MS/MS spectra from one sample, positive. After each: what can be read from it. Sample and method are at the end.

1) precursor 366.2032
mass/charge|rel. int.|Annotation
60.0449|7|C2H6NO+
69.0703|4|C5H9+
86.0966|100|C5H12N+
120.0808|24|C8H10N+
166.0864|32|C9H12NO2+
173.1285|26|C8H17N2O2+
201.1234|24|C9H17N2O3+
207.1130|16|C11H15N2O2+
235.1076|4|C12H15N2O3+
253.1185|32|C12H17N2O4+
Annotation?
Likely formula C18H27N3O5 ([M+H]+, ion C18H28N3O5+). Observed at 2.9 min.
Possible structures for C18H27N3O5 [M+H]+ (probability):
Ile-Ser-Phe, CCC(C)C(N)C(=O)NC(CO)C(=O)NC(Cc1ccccc1)C(=O)O: 50%
Leu-Ser-Phe, CC(C)CC(N)C(=O)NC(CO)C(=O)NC(Cc1ccccc1)C(=O)O: 12%
none of these: 38%

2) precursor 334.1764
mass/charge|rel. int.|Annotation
70.0655|58|C4H8N+
86.0966|94|C5H12N+
120.0810|20|C8H10N+
124.0758|29|C7H10NO+
127.0867|56|C6H11N2O+
130.0653|18|C9H8N+
155.0815|34|C7H11N2O2+
157.0762|21|C10H9N2+
158.0601|19|C10H8NO+
164.1070|39|C10H14NO+
175.0867|84|C10H11N2O+
203.0819|19|C11H11N2O2+
221.0923|100|C11H13N2O3+
316.1650|38|C17H22N3O3+
Identity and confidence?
Likely formula C17H23N3O4 ([M+H]+, ion C17H24N3O4+). Observed at 2.8 min.
Possible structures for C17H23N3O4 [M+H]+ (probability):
CCC(C)C(N)C(=O)NC(Cc1c[nH]c2ccc(O)cc12)C(=O)O (in silico): 8%
CC(C)CC(NC(=O)C(N)CC1C(=O)Nc2ccccc21)C(=O)O: 6%
CCC(C)C(NC(=O)C(N)CC1C(=O)Nc2ccccc21)C(=O)O (in silico): 4%
none of these: 82%

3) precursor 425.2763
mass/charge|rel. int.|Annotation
70.0655|68|C4H8N+
72.0811|55|C4H10N+
84.0809|46|C5H10N+
86.0965|27|C5H12N+
116.0706|27|C5H10NO2+
169.1336|30|C9H17N2O+
183.1492|42|C10H19N2O+
197.1284|31|C10H17N2O2+
198.0761|7|C9H12NO4+
211.1442|67|C11H19N2O2+
215.1394|9|C10H19N2O3+
232.1181|100|C10H18NO5+
310.2126|29|C16H28N3O3+
425.2770|13|C21H37N4O5+ precursor
Best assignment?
Likely formula C21H36N4O5 ([M+H]+, ion C21H37N4O5+). Observed at 2.8 min.
Possible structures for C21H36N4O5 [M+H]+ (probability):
CC(C)CC(N)C(=O)N1CCCC1C(=O)NC(C(=O)N1CCCC1C(=O)O)C(C)C (in silico): 11%
CCC(C)C(N)C(=O)N1CCCC1C(=O)NC(C(=O)N1CCCC1C(=O)O)C(C)C (in silico): 3%
none of these: 86%

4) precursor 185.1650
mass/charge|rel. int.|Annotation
72.0811|8|C4H10N+
86.0965|100|C5H12N+
157.1337|11|C8H17N2O+
Annotation?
The ion is C10H21N2O+. Class: Carboxylic acids and derivatives. Observed at 2.9 min.

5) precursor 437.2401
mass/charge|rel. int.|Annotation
86.0966|100|C5H12N+
120.0808|49|C8H10N+
176.1071|32|C11H14NO+
186.0913|4|C12H12NO+
187.1442|15|C9H19N2O2+
189.1234|33|C8H17N2O3+
197.1284|7|C10H17N2O2+
215.1392|7|C10H19N2O3+
221.1286|22|C12H17N2O2+
231.1130|18|C13H15N2O2+
249.1236|14|C13H17N2O3+
344.1968|5|C19H26N3O3+
Identity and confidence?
Likely formula C21H32N4O6 ([M+H]+, ion C21H33N4O6+). Observed at 2.8 min.

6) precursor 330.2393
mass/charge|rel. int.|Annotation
72.0811|100|C4H10N+
86.0966|43|C5H12N+
122.0601|7|C7H8NO+
131.0492|6|C9H7O+
132.1020|25|C6H14NO2+
171.1493|62|C9H19N2O+
199.1442|24|C10H19N2O2+
199.1805|16|C11H23N2O+
227.1756|5|C12H23N2O2+
231.1708|6|C11H23N2O3+
Identity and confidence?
Likely formula C16H31N3O4 ([M+H]+, ion C16H32N3O4+). Observed at 2.9 min.

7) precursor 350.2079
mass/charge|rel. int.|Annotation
72.0811|25|C4H10N+
86.0966|39|C5H12N+
120.0808|100|C8H10N+
219.1494|32|C13H19N2O+
233.1650|20|C14H21N2O+
237.1235|7|C12H17N2O3+
247.1440|7|C14H19N2O2+
What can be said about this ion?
Likely formula C18H27N3O4 ([M+H]+, ion C18H28N3O4+). Observed at 2.8 min.
Possible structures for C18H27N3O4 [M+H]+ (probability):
Leu-Phe-Ala, CC(C)CC(N)C(=O)NC(Cc1ccccc1)C(=O)NC(C)C(=O)O: 6%
Phe-Leu-Ala, CC(C)CC(NC(=O)C(N)Cc1ccccc1)C(=O)NC(C)C(=O)O: 4%
none of these: 90%

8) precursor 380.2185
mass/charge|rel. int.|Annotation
69.0702|4|C5H9+
74.0603|26|C3H8NO+
86.0965|100|C5H12N+
101.0710|5|C4H9N2O+
120.0808|17|C8H10N+
142.1227|24|C8H16NO+
152.1069|5|C9H14NO+
157.1336|4|C8H17N2O+
166.0863|25|C9H12NO2+
187.1441|63|C9H19N2O2+
196.0967|4|C10H14NO3+
215.1391|27|C10H19N2O3+
221.1286|6|C12H17N2O2+
267.1340|21|C13H19N2O4+
What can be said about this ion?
The ion is C19H30N3O5+. Observed at 2.9 min.

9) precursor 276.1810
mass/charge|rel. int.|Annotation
88.0394|13|C3H6NO2+
166.1227|11|C10H16NO+
182.1541|14|C11H20NO+
184.1333|100|C10H18NO2+
191.1066|6|C12H15O2+
198.1489|10|C11H20NO2+
208.1332|13|C12H18NO2+
214.1803|6|C12H24NO2+
216.1597|11|C11H22NO3+
240.1595|13|C13H22NO3+
244.1545|6|C12H22NO4+
276.1808|31|C13H26NO5+ precursor
Identity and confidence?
Likely formula C13H25NO5 ([M+H]+, ion C13H26NO5+). Observed at 2.9 min.

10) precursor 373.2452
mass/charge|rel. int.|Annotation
72.0811|100|C4H10N+
83.0605|13|C4H7N2+
86.0966|85|C5H12N+
117.1023|22|C5H13N2O+
132.1019|14|C6H14NO2+
146.1176|47|C7H16NO2+
182.1289|43|C9H16N3O+
183.1129|36|C9H15N2O2+
197.1284|14|C10H17N2O2+
200.1394|23|C9H18N3O2+
210.1239|16|C10H16N3O2+
211.1078|15|C10H15N2O3+
228.1345|28|C10H18N3O3+
355.2338|13|C17H31N4O4+
Which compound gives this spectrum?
Likely formula C17H32N4O5 ([M+H]+, ion C17H33N4O5+). Class: Polypeptides. Observed at 2.9 min.

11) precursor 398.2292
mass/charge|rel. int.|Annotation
70.0655|7|C4H8N+
72.0812|2|C4H10N+
83.0606|3|C4H7N2+
86.0966|4|C5H12N+
95.0605|8|C5H7N2+
110.0714|19|C5H8N3+
142.1229|5|C8H16NO+
156.0769|8|C6H10N3O2+
275.1759|3|C16H23N2O2+
307.2017|26|C17H27N2O3+
334.2127|8|C18H28N3O3+
352.2233|30|C18H30N3O4+
380.2169|9|C19H30N3O5+
398.2288|100|C19H32N3O6+ precursor
Best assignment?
Likely formula C19H31N3O6 ([M+H]+, ion C19H32N3O6+). Observed at 2.9 min.

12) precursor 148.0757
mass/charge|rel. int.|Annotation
120.0444|100|C7H6NO+
130.0651|23|C9H8N+
148.0756|70|C9H10NO+ precursor
Which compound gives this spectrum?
The ion is C9H10NO+. Observed at 2.8 min.
Possible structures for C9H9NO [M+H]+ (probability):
1-(2-aminophenyl)prop-2-en-1-one, C=CC(=O)c1ccccc1N: 19%
none of these: 81%

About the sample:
Source given for the study: environmental samples
Instrument: Q Exactive
Study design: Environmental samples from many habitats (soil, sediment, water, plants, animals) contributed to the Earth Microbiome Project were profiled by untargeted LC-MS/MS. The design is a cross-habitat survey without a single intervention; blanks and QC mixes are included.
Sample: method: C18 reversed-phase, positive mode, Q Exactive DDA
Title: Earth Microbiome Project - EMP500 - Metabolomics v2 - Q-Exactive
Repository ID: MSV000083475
